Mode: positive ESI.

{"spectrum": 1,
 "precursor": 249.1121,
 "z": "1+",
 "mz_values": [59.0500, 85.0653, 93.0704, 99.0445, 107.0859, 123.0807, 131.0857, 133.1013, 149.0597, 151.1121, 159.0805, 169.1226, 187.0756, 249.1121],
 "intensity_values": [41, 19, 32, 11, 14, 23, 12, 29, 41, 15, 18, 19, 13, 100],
 "label": ["C3H7O+", "C5H9O+", "C7H9+", "C5H7O2+", "C8H11+", "C8H11O+", "C10H11+", "C10H13+", "C9H9O2+", "C10H15O+ loss of C4H2O3", "C11H11O+ loss of C3H6O3", "", "C12H11O2+ loss of C2H6O2", "precursor"]}
Assignment: Ion formula C14H17O4+; adduct and structure open. tR 2.9 min.

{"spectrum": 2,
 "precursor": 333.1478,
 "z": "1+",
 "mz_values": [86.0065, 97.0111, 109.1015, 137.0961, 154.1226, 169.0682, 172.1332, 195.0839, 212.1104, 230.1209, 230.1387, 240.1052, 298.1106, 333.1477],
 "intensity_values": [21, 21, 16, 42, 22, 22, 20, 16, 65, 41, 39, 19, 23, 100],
 "label": ["C3H4NS+", "C5H5S+", "C8H13+", "C9H13O+", "C9H16NO+", "C9H13OS+", "C9H18NO2+", "C11H15OS+", "C11H18NOS+", "C11H20NO2S+", "C11H20NO4+", "C12H18NO2S+ loss of C2H7NO3", "C14H20NO4S+ loss of H2O + NH3", "precursor"]}
Assignment: C14H25N2O5S+; most likely C14H24N2O5S as [M+H]+. No structure assigned. Class: Carboxylic acids and derivatives. tR 2.9 min.
Candidates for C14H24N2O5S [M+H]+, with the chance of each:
- O=C(O)CCCCCCCC1NC(C(=O)NCC(=O)O)CS1 (in silico), p=0.17
- none of these, p=0.83

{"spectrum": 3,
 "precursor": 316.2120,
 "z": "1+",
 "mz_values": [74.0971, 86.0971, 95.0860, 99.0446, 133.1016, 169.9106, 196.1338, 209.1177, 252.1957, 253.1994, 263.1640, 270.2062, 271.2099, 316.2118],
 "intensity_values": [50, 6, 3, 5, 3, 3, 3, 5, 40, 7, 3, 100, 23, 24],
 "label": ["C4H12N+", "C5H12N+", "", "C5H7O2+", "", "", "", "", "C15H26NO2+ loss of CH2O2 + H2O", "", "", "C15H28NO3+ loss of CH2O2", "", "precursor"]}
Assignment: Ion formula C16H30NO5+; adduct and structure open. tR 2.9 min.

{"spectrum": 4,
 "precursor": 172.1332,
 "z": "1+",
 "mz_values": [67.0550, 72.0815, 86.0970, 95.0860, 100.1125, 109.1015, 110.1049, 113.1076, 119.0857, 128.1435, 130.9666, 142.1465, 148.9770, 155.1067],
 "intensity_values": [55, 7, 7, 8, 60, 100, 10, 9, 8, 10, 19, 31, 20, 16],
 "label": ["C5H7+", "", "", "C7H11+ loss of C2H7NO2", "", "C8H13+ loss of CH5NO2", "", "", "C9H11+ loss of 2 H2O + NH3", "", "", "", "", "C9H15O2+ loss of NH3"]}
Assignment: Ion formula C9H18NO2+; adduct and structure open. tR 2.9 min.

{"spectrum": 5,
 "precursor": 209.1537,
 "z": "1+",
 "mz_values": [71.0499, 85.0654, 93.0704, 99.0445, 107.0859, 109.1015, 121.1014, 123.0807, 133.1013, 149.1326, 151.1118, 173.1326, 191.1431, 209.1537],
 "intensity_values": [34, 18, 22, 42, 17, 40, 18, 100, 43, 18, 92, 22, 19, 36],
 "label": ["C4H7O+", "C5H9O+", "C7H9+", "C5H7O2+", "C8H11+", "C8H13+", "C9H13+ loss of C4H8O2", "C8H11O+ loss of C5H10O", "C10H13+ loss of C3H8O2", "C11H17+ loss of C2H4O2", "C10H15O+ loss of C3H6O", "C13H17+ loss of 2 H2O", "C13H19O+ loss of H2O", "precursor"]}
Assignment: Ion formula C13H21O2+; adduct and structure open. tR 2.9 min.

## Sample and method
Source: Homo sapiens
MS platform: Q Exactive
Study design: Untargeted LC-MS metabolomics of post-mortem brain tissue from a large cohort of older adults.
Material: brain tissue
Data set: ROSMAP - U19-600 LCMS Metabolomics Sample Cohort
Keywords: brain
